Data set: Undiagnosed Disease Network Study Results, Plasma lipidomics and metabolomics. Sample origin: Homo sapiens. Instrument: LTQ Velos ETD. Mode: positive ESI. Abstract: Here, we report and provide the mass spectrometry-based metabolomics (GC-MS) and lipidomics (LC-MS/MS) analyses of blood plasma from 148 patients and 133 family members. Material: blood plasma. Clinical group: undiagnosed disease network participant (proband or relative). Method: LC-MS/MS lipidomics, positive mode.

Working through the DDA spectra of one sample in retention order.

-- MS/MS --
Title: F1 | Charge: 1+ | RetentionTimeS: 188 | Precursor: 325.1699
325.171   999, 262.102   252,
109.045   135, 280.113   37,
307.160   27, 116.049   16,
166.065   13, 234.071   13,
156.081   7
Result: Peaks explained: 262.102 C18H13FN+, 109.045 C7H6F+. Neutral formula C20H21FN2O ([M+H]+); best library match Citalopram, SMILES N#Cc1ccc2c(c1)COC2(CCCN(C)C)c1ccc(F)cc1.

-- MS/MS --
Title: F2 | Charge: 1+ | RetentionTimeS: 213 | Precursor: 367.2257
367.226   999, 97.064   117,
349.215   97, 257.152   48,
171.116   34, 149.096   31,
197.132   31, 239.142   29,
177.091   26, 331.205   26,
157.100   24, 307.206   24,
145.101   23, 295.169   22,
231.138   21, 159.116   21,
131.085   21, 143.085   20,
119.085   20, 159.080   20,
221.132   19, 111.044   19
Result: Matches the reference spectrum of Drospirenone. Formula C24H30O3, ion [M+H]+, structure CC12CCC(=O)C=C1C1CC1C1C2CCC2(C)C1C1CC1C21CCC(=O)O1.

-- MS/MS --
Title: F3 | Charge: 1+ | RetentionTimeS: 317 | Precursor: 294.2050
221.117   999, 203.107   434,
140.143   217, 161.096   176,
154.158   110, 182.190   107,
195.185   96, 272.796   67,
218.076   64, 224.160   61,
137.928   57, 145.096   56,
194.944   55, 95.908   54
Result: Peaks explained: 221.117 C13H17O3+, 161.096 C11H13O+, 154.158 C10H20N+. Composition C17H28NO3+; not identified further.

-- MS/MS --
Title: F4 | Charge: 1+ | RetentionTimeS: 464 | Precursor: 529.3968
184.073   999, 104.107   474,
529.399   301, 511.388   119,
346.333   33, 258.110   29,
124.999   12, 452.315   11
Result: Peaks explained: 511.388 C32H51N2O3+, 104.107 C5H14NO+. Formula only (level 4): ion C32H53N2O4+; adduct uncertain.

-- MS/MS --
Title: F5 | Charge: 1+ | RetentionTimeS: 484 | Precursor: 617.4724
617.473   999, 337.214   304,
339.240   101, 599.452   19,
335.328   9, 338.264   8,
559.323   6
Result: Not annotated.
